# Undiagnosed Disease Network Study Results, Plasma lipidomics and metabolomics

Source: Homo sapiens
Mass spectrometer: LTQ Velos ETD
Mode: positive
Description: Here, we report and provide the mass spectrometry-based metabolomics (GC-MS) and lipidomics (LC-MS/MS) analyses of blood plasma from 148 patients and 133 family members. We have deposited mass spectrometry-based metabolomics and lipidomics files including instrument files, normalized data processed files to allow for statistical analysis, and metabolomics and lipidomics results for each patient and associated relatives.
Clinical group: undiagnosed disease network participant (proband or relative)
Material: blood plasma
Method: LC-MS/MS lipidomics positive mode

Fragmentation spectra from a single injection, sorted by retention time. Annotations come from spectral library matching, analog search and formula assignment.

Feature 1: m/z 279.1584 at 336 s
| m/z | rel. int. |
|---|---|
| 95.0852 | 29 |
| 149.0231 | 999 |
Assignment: Likely formula C16H22O4 ([M+H]+, ion C16H23O4+).
Peak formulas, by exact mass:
149.0231 C8H5O3+
Possible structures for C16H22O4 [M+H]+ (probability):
Dibutyl phthalate, CCCCOC(=O)c1ccccc1C(=O)OCCCC (30%)
Diisobutyl phthalate, CC(C)COC(=O)c1ccccc1C(=O)OCC(C)C (7%)
Octyl hydrogen phthalate, CCCCCCCCOC(=O)c1ccccc1C(=O)O (4%)
other (59%)

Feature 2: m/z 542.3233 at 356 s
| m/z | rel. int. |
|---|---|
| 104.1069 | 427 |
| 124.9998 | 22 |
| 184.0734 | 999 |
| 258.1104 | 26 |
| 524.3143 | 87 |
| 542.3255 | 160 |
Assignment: Lipid: LPC 20:5 (C28H48NO7P, [M+H]+). Double-bond position and branching are not determined.
Peak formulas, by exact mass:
104.1069 C5H14NO+
184.0734 C5H15NO4P+
524.3143 C28H47NO6P+
542.3255 C28H49NO7P+ precursor

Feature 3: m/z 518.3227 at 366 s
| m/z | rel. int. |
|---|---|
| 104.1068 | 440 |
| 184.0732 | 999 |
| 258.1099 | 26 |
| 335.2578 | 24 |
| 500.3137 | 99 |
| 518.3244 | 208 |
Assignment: [M+H]+ of LPC 18:3, C26H48NO7P (rule-based lipid annotation). The chain is known only by its carbons and double bonds.
Peak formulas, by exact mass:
104.1068 C5H14NO+
184.0732 C5H15NO4P+
500.3137 C26H47NO6P+
518.3244 C26H49NO7P+ precursor

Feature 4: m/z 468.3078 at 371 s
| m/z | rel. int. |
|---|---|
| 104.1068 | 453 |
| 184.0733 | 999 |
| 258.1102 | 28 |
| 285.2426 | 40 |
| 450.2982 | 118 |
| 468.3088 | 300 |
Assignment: Level 3: LPC 14:0 | C22H46NO7P | [M+H]+.
Peak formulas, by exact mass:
104.1068 C5H14NO+
184.0733 C5H15NO4P+
450.2982 C22H45NO6P+
468.3088 C22H47NO7P+ precursor

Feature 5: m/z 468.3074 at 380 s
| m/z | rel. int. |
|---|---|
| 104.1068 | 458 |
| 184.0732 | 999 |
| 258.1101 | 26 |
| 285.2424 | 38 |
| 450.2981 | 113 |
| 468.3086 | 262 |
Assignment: Level 3: LPC 14:0 | C22H46NO7P | [M+H]+. Branching and the place of the chain on the backbone are not determined.
Peak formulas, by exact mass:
104.1068 C5H14NO+
184.0732 C5H15NO4P+
450.2981 C22H45NO6P+
468.3086 C22H47NO7P+ precursor

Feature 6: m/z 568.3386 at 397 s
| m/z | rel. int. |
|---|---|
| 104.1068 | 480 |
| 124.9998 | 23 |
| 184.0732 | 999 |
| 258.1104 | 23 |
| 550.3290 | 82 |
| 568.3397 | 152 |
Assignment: Fragments are those of a lysophosphatidylcholine. Mass fits LPC 22:6, C30H50NO7P, as [M+H]+.
Peak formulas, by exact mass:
104.1068 C5H14NO+
184.0732 C5H15NO4P+
550.3290 C30H49NO6P+
568.3397 C30H51NO7P+ precursor

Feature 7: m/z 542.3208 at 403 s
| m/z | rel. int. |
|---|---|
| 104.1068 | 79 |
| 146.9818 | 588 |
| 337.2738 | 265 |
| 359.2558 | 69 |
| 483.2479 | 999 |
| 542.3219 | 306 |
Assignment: Likely formula C26H50NO7P ([M+Na]+, ion C26H50NNaO7P+). Likely class: Glycerophospholipids.
Peak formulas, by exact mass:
104.1068 C5H14NO+
146.9818 C2H5NaO4P+
337.2738 C21H37O3+
359.2558 C21H36NaO3+
483.2479 C23H41NaO7P+
542.3219 C26H50NNaO7P+ precursor

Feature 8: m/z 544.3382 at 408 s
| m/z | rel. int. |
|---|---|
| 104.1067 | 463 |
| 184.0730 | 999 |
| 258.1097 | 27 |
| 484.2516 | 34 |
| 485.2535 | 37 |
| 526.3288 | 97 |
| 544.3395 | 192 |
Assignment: Level 3: LPC 20:4 | C28H50NO7P | [M+H]+.
Peak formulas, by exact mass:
104.1067 C5H14NO+
184.0730 C5H15NO4P+
526.3288 C28H49NO6P+
544.3395 C28H51NO7P+ precursor

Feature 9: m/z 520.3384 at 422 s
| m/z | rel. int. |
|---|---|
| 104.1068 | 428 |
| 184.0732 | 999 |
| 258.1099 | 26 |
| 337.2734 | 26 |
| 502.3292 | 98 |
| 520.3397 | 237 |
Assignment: LPC 18:2, C26H50NO7P, [M+H]+; lysophosphatidylcholine by its class-specific fragments. Double-bond position and branching are not determined.
Peak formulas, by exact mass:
104.1068 C5H14NO+
184.0732 C5H15NO4P+
502.3292 C26H49NO6P+
520.3397 C26H51NO7P+ precursor

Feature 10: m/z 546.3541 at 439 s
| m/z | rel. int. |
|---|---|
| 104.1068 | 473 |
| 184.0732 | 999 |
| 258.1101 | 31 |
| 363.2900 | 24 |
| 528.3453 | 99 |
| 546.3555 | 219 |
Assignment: Level 3: LPC 20:3 | C28H52NO7P | [M+H]+. The chain is known only by its carbons and double bonds.
Peak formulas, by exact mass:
104.1068 C5H14NO+
184.0732 C5H15NO4P+
528.3453 C28H51NO6P+
546.3555 C28H53NO7P+ precursor

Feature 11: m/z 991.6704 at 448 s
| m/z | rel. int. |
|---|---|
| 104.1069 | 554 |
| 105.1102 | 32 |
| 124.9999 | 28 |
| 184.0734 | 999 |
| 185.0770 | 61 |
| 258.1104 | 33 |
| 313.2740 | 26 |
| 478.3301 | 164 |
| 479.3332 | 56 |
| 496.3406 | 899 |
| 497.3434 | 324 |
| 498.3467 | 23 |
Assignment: The ion is C48H101N2O14P2+. Likely class: Glycerophospholipids.
Peak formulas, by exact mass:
104.1069 C5H14NO+
184.0734 C5H15NO4P+

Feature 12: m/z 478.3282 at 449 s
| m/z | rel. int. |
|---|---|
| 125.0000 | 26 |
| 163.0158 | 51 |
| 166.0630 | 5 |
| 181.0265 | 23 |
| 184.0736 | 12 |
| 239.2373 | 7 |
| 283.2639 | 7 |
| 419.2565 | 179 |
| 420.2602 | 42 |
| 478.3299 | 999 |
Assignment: The ion is C24H49NO6P+. Likely class: Glycerophospholipids.
Peak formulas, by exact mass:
125.0000 C2H6O4P+
163.0158 C5H8O4P+
181.0265 C5H10O5P+
184.0736 C5H15NO4P+
419.2565 C21H40O6P+
478.3299 C24H49NO6P+ precursor

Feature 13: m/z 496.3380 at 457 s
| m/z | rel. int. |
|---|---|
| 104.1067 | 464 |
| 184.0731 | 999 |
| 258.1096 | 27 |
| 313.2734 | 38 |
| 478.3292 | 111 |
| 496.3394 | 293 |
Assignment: Fragments are those of a lysophosphatidylcholine. Mass fits LPC 16:0, C24H50NO7P, as [M+H]+.
Peak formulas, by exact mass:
104.1067 C5H14NO+
184.0731 C5H15NO4P+
478.3292 C24H49NO6P+
496.3394 C24H51NO7P+ precursor

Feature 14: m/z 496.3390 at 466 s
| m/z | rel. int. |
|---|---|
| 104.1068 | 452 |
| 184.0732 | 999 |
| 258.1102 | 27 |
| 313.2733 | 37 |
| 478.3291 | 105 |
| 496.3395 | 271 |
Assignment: [M+H]+ of LPC 16:0, C24H50NO7P (rule-based lipid annotation).
Peak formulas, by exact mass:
104.1068 C5H14NO+
184.0732 C5H15NO4P+
478.3291 C24H49NO6P+
496.3395 C24H51NO7P+ precursor

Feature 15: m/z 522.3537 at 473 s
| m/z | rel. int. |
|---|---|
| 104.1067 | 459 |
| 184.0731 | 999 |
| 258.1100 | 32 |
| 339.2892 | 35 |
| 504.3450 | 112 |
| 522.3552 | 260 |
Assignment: Lipid: LPC 18:1 (C26H52NO7P, [M+H]+). The chain is known only by its carbons and double bonds.
Peak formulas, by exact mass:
104.1067 C5H14NO+
184.0731 C5H15NO4P+
504.3450 C26H51NO6P+
522.3552 C26H53NO7P+ precursor

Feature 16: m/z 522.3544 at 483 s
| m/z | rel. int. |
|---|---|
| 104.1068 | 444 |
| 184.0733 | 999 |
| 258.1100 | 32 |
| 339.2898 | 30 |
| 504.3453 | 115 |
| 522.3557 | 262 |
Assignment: lysophosphatidylcholine; LPC 18:1; C26H52NO7P; [M+H]+.
Peak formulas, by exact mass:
104.1068 C5H14NO+
184.0733 C5H15NO4P+
504.3453 C26H51NO6P+
522.3557 C26H53NO7P+ precursor

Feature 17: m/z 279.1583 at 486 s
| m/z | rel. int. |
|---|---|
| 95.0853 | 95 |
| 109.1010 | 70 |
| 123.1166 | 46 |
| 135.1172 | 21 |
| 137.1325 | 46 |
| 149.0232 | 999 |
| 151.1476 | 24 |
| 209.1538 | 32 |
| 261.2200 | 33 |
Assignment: [M+H]+ of C16H22O4. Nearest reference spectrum Dibutyl phthalate, c1ccc(C(=O)OCCCC)c(C(=O)OCCCC)c1; the fit is partial, so an isomer is as likely.
Peak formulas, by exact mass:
95.0853 C7H11+
109.1010 C8H13+
123.1166 C9H15+
135.1172 C10H15+
137.1325 C10H17+
149.0232 C8H5O3+

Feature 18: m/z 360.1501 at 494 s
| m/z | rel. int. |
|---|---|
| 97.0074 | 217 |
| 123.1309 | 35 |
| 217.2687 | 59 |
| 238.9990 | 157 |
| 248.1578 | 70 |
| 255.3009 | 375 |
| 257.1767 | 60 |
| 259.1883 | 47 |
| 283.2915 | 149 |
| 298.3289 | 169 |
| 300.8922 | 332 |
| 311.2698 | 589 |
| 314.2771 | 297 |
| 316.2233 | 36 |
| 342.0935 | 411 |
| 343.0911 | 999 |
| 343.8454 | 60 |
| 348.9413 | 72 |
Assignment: Unknown.

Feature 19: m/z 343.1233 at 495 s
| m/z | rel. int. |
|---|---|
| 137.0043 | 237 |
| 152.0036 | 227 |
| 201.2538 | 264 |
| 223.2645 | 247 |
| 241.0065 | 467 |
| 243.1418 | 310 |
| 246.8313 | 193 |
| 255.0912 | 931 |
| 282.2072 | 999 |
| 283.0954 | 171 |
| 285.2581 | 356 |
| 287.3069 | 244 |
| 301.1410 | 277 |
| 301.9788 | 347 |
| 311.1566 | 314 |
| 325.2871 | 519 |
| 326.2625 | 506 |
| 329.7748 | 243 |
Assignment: Unassigned.

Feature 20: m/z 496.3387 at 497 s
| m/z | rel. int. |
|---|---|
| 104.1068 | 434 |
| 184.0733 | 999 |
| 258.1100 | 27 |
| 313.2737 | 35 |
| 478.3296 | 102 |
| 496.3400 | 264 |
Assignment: [M+H]+ of LPC 16:0, C24H50NO7P (rule-based lipid annotation). Branching and the place of the chain on the backbone are not determined.
Peak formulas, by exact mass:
104.1068 C5H14NO+
184.0733 C5H15NO4P+
478.3296 C24H49NO6P+
496.3400 C24H51NO7P+ precursor

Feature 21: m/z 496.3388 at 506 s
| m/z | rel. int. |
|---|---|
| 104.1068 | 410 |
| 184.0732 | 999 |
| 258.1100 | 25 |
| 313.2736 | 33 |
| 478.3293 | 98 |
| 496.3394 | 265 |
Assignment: Level 3: LPC 16:0 | C24H50NO7P | [M+H]+. The spectrum gives chain length, not branching or attachment site.
Peak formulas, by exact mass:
104.1068 C5H14NO+
184.0732 C5H15NO4P+
478.3293 C24H49NO6P+
496.3394 C24H51NO7P+ precursor

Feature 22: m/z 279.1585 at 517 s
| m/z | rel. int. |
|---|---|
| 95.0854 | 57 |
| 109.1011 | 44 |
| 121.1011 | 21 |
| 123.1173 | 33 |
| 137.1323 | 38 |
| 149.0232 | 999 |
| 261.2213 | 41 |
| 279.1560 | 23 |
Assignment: Formula C16H22O4, ion [M+H]+. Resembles Dibutyl phthalate (CCCCOC(=O)c1ccccc1C(=O)OCCCC) but not peak for peak; possibly an isomer.
Peak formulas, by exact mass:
95.0854 C7H11+
109.1011 C8H13+
121.1011 C9H13+
123.1173 C9H15+
137.1323 C10H17+
149.0232 C8H5O3+
279.1560 C16H23O4+ precursor

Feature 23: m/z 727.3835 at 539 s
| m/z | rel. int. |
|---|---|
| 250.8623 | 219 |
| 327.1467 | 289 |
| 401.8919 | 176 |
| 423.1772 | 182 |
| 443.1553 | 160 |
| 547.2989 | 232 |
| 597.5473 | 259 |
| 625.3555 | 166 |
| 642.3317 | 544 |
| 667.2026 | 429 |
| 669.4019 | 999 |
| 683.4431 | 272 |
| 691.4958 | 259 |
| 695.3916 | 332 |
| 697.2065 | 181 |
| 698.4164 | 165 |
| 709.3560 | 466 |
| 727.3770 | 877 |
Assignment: Not annotated.

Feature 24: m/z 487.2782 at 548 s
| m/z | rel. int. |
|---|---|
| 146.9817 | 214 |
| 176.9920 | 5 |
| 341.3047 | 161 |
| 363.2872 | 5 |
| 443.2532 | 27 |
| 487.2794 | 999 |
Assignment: Likely formula C23H45O7P ([M+Na]+, ion C23H45NaO7P+). Likely class: Glycerophospholipids.
Peak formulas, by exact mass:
146.9817 C2H5NaO4P+
341.3047 C21H41O3+
443.2532 C21H41NaO6P+
487.2794 C23H45NaO7P+ precursor
Possible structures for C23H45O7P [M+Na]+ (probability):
CCCCCCCCCCCCCCCCCC(=O)OCC(O)COP1(=O)OCCO1 (in silico) (19%)
other (81%)

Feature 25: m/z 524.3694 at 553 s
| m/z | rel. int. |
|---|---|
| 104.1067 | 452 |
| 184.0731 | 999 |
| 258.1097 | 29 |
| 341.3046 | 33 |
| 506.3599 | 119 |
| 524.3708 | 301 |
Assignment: lysophosphatidylcholine; LPC 18:0; C26H54NO7P; [M+H]+. Branching and the place of the chain on the backbone are not determined.
Peak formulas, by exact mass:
104.1067 C5H14NO+
184.0731 C5H15NO4P+
506.3599 C26H53NO6P+
524.3708 C26H55NO7P+ precursor

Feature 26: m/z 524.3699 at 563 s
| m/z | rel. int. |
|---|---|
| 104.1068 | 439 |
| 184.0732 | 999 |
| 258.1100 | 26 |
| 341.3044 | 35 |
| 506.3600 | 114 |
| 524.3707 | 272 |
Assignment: Lipid: LPC 18:0 (C26H54NO7P, [M+H]+). The spectrum gives chain length, not branching or attachment site.
Peak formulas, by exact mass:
104.1068 C5H14NO+
184.0732 C5H15NO4P+
506.3600 C26H53NO6P+
524.3707 C26H55NO7P+ precursor

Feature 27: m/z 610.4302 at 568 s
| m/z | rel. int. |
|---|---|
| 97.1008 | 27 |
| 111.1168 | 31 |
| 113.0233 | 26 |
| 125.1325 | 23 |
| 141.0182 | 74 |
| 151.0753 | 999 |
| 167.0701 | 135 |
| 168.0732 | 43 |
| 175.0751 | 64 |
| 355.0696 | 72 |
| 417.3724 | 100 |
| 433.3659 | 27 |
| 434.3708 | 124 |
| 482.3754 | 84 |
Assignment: Likely formula C34H56O8 ([M+NH4]+, ion C34H60NO8+). Likely class: Prenol lipids.
Peak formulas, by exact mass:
141.0182 C6H5O4+
151.0753 C9H11O2+
167.0701 C9H11O3+
175.0751 C11H11O2+
417.3724 C28H49O2+
Possible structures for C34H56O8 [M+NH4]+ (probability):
Cc1c(OC2OC(C(=O)O)C(O)C(O)C2O)cc2c(c1C)OC(C)(CCCC(C)CCCC(C)CCCC(C)C)CC2 (in silico) (14%)
other (86%)

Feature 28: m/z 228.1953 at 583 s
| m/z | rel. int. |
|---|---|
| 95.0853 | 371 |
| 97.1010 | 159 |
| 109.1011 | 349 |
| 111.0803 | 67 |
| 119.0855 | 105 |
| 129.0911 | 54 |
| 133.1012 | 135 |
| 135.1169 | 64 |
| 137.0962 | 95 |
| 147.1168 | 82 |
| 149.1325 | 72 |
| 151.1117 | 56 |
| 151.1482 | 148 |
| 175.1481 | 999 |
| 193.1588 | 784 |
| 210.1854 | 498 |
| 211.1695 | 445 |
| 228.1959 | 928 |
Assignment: The ion is C13H26NO2+. Likely class: Fatty Acyls.
Peak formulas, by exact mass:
95.0853 C7H11+
97.1010 C7H13+
109.1011 C8H13+
111.0803 C7H11O+
119.0855 C9H11+
129.0911 C7H13O2+
133.1012 C10H13+
135.1169 C10H15+
147.1168 C11H15+
149.1325 C11H17+
151.1117 C10H15O+
151.1482 C11H19+
175.1481 C13H19+
193.1588 C13H21O+
210.1854 C13H24NO+
211.1695 C13H23O2+
228.1959 C13H26NO2+ precursor

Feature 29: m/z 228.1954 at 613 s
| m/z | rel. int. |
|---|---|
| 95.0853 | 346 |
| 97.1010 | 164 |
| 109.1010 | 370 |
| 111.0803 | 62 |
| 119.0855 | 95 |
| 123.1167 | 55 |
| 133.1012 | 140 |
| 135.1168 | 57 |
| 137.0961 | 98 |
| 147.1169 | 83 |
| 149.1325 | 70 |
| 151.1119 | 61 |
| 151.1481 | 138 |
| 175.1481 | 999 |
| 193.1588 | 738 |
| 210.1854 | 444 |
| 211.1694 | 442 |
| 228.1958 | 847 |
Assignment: The ion is C13H26NO2+. Likely class: Fatty Acyls.
Peak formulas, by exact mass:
95.0853 C7H11+
97.1010 C7H13+
109.1010 C8H13+
111.0803 C7H11O+
119.0855 C9H11+
123.1167 C9H15+
133.1012 C10H13+
135.1168 C10H15+
147.1169 C11H15+
149.1325 C11H17+
151.1119 C10H15O+
151.1481 C11H19+
175.1481 C13H19+
193.1588 C13H21O+
210.1854 C13H24NO+
211.1694 C13H23O2+
228.1958 C13H26NO2+ precursor
